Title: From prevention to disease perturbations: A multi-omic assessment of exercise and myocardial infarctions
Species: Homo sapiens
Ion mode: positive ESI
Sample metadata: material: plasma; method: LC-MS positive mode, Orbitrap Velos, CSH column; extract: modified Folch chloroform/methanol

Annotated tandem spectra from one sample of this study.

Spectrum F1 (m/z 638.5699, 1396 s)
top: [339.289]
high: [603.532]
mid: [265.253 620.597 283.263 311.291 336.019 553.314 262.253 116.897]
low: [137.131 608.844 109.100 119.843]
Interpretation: [M+NH4]+ of DG 18:1_18:1, C39H72O5 (rule-based lipid annotation).
Peaks: m/z 603.532 C39H71O4+ (H2O + NH3 lost); m/z 339.289 C21H39O3+; m/z 283.263 C18H35O2+; m/z 265.253 C18H33O+; m/z 262.253 C18H32N+

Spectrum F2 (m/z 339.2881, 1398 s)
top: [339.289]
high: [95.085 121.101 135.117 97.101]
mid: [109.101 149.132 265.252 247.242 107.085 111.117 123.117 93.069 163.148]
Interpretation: The ion is C21H39O3+. (p = 1.00).
Peaks: m/z 339.289 precursor; m/z 265.252 C18H33O+ (C3H6O2 lost); m/z 247.242 C18H31+ (C3H8O3 lost); m/z 163.148 C12H19+; m/z 149.132 C11H17+; m/z 135.117 C10H15+; m/z 123.117 C9H15+; m/z 121.101 C9H13+; m/z 111.117 C8H15+; m/z 109.101 C8H13+; m/z 107.085 C8H11+; m/z 97.101 C7H13+; m/z 95.085 C7H11+; m/z 93.069 C7H9+

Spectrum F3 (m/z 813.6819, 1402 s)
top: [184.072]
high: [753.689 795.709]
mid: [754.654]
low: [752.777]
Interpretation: Level 3: SM 42:2;O2 | C47H93N2O6P | [M+H]+. Sum composition; the individual chains are not resolved.
Peaks: m/z 184.072 C5H15NO4P+

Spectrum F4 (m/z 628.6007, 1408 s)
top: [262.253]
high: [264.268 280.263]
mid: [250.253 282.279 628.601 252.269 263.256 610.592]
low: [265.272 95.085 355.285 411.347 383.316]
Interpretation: Cer 42:3;O2, C42H79NO3, [M+H-H2O]+; ceramide by its class-specific fragments.
Peaks: m/z 628.601 precursor; m/z 610.592 C42H76NO+ (H2O lost); m/z 282.279 C18H36NO+; m/z 280.263 C18H34NO+; m/z 264.268 C18H34N+; m/z 262.253 C18H32N+; m/z 252.269 C17H34N+; m/z 250.253 C17H32N+

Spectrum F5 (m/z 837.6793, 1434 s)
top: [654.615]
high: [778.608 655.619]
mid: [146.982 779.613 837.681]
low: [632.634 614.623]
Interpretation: Ion C47H95N2NaO6P+, likely [M+Na]+ of C47H95N2O6P; structure open. Class: Sphingolipids. (p = 0.99).
Peaks: m/z 837.681 precursor; m/z 778.608 C44H86NNaO6P+ (C3H9N lost); m/z 146.982 C2H5NaO4P+

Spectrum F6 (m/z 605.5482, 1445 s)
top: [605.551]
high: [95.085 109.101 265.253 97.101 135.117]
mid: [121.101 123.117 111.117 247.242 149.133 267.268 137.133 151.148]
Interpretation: The ion is C39H73O4+. Class: Glycerolipids. (p = 1.00).
Peaks: m/z 605.551 precursor; m/z 267.268 C18H35O+; m/z 265.253 C18H33O+; m/z 247.242 C18H31+; m/z 151.148 C11H19+; m/z 149.133 C11H17+; m/z 137.133 C10H17+; m/z 135.117 C10H15+; m/z 123.117 C9H15+; m/z 121.101 C9H13+; m/z 111.117 C8H15+; m/z 109.101 C8H13+; m/z 97.101 C7H13+; m/z 95.085 C7H11+

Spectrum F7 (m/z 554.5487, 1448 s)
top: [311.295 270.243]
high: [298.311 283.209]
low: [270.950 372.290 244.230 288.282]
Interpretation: The ion is C35H72NO3+. (p = 0.90).
Peaks: m/z 311.295 C20H39O2+; m/z 298.311 C19H40NO+; m/z 270.243 C16H32NO2+

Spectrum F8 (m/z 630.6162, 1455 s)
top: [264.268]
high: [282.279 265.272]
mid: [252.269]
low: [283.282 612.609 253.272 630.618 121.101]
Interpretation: Head-group and chain ions give ceramide: Cer 18:1;O2/24:1, C42H81NO3, [M+H-H2O]+. Double-bond positions are not determined.
Peaks: m/z 630.618 precursor; m/z 282.279 C18H36NO+; m/z 264.268 C18H34N+; m/z 252.269 C17H34N+

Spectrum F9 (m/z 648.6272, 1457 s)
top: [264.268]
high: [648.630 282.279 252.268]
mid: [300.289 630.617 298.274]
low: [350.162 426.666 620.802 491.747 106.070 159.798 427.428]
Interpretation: Lipid: Cer 18:1;O2/24:1 (C42H81NO3, [M+H]+).
Peaks: m/z 648.630 precursor; m/z 630.617 C42H80NO2+ (H2O lost); m/z 300.289 C18H38NO2+; m/z 298.274 C18H36NO2+; m/z 282.279 C18H36NO+; m/z 264.268 C18H34N+; m/z 252.268 C17H34N+

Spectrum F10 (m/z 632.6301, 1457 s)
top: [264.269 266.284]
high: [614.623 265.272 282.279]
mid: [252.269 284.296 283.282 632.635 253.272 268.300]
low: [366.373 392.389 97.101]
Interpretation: [M+H-H2O]+ of Cer 18:1;O2/24:0, C42H83NO3 (rule-based lipid annotation). Double-bond positions are not determined.
Peaks: m/z 632.635 precursor; m/z 614.623 C42H80NO+ (H2O lost); m/z 284.296 C18H38NO+; m/z 282.279 C18H36NO+; m/z 268.300 C18H38N+; m/z 266.284 C18H36N+; m/z 264.269 C18H34N+; m/z 252.269 C17H34N+

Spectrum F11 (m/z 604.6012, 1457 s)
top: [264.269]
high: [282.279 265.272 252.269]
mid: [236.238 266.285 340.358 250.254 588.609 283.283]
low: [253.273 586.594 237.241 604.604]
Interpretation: Level 3: Cer 18:1;O2/22:0 | C40H79NO3 | [M+H-H2O]+.
Peaks: m/z 604.604 precursor; m/z 340.358 C22H46NO+; m/z 282.279 C18H36NO+; m/z 266.285 C18H36N+; m/z 264.269 C18H34N+; m/z 252.269 C17H34N+; m/z 250.254 C17H32N+; m/z 236.238 C16H30N+

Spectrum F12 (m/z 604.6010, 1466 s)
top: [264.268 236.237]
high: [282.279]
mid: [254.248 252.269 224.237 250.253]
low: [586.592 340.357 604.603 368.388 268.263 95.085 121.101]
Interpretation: Fragments are those of a ceramide. Mass fits Cer 40:1;O2, C40H79NO3, as [M+H-H2O]+.
Peaks: m/z 604.603 precursor; m/z 282.279 C18H36NO+; m/z 264.268 C18H34N+; m/z 254.248 C16H32NO+; m/z 252.269 C17H34N+; m/z 250.253 C17H32N+; m/z 236.237 C16H30N+; m/z 224.237 C15H30N+

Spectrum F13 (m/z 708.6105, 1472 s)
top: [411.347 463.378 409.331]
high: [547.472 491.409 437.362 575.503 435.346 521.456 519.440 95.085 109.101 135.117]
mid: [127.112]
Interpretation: triacylglycerol; TG 40:2; C43H78O6; [M+NH4]+.
Peaks: m/z 575.503 C37H67O4+; m/z 547.472 C35H63O4+; m/z 521.456 C33H61O4+; m/z 519.440 C33H59O4+; m/z 491.409 C31H55O4+; m/z 463.378 C29H51O4+; m/z 437.362 C27H49O4+; m/z 435.346 C27H47O4+; m/z 411.347 C25H47O4+; m/z 409.331 C25H45O4+; m/z 135.117 C10H15+; m/z 127.112 C8H15O+; m/z 109.101 C8H13+; m/z 95.085 C7H11+

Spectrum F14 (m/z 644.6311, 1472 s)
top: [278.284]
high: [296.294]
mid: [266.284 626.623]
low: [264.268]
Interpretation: The ion is C43H82NO2+. (p = 1.00).
Peaks: m/z 626.623 C43H80NO+ (H2O lost); m/z 296.294 C19H38NO+; m/z 278.284 C19H36N+; m/z 266.284 C18H36N+

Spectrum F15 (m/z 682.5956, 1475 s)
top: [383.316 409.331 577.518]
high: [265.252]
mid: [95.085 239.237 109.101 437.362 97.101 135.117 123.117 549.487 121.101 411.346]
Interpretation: [M+NH4]+ of TG 38:1, C41H76O6 (rule-based lipid annotation). Only the total of carbons and double bonds is known.
Peaks: m/z 577.518 C37H69O4+; m/z 549.487 C35H65O4+; m/z 437.362 C27H49O4+; m/z 411.346 C25H47O4+; m/z 409.331 C25H45O4+; m/z 383.316 C23H43O4+; m/z 265.252 C18H33O+; m/z 239.237 C16H31O+; m/z 135.117 C10H15+; m/z 123.117 C9H15+; m/z 121.101 C9H13+; m/z 109.101 C8H13+; m/z 97.101 C7H13+; m/z 95.085 C7H11+

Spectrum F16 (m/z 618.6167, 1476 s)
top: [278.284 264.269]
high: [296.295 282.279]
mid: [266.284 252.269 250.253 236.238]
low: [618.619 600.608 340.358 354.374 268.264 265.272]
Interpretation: ceramide; Cer 41:1;O2; C41H81NO3; [M+H-H2O]+. Sum composition; the individual chains are not resolved.
Peaks: m/z 618.619 precursor; m/z 296.295 C19H38NO+; m/z 282.279 C18H36NO+; m/z 278.284 C19H36N+; m/z 266.284 C18H36N+; m/z 264.269 C18H34N+; m/z 252.269 C17H34N+; m/z 250.253 C17H32N+; m/z 236.238 C16H30N+

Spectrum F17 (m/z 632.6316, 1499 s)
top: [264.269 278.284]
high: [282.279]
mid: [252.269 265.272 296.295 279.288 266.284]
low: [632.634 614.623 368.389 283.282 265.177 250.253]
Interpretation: The ion is C42H82NO2+. Class: Sphingolipids. (p = 1.00).
Peaks: m/z 632.634 precursor; m/z 296.295 C19H38NO+; m/z 282.279 C18H36NO+; m/z 278.284 C19H36N+; m/z 266.284 C18H36N+; m/z 264.269 C18H34N+; m/z 252.269 C17H34N+

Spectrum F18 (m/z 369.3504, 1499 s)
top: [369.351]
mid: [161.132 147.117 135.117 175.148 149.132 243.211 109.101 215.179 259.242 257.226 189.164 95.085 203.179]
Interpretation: The ion is C27H45+. (p = 1.00).
Peaks: m/z 369.351 precursor; m/z 259.242 C19H31+; m/z 257.226 C19H29+; m/z 243.211 C18H27+; m/z 215.179 C16H23+; m/z 203.179 C15H23+; m/z 189.164 C14H21+; m/z 175.148 C13H19+; m/z 161.132 C12H17+; m/z 149.132 C11H17+; m/z 147.117 C11H15+; m/z 135.117 C10H15+; m/z 109.101 C8H13+; m/z 95.085 C7H11+

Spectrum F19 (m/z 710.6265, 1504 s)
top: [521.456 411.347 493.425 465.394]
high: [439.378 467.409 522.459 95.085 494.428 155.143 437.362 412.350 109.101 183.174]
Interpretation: Lipid: TG 40:1 (C43H80O6, [M+NH4]+). Sum composition; the individual chains are not resolved.
Peaks: m/z 521.456 C33H61O4+; m/z 493.425 C31H57O4+; m/z 467.409 C29H55O4+; m/z 465.394 C29H53O4+; m/z 439.378 C27H51O4+; m/z 437.362 C27H49O4+; m/z 411.347 C25H47O4+; m/z 183.174 C12H23O+; m/z 155.143 C10H19O+; m/z 109.101 C8H13+; m/z 95.085 C7H11+

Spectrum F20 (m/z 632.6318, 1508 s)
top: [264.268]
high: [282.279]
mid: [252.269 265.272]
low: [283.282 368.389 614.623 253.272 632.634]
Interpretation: ceramide; Cer 18:1;O2/24:0; C42H83NO3; [M+H-H2O]+.
Peaks: m/z 632.634 precursor; m/z 282.279 C18H36NO+; m/z 264.268 C18H34N+; m/z 252.269 C17H34N+
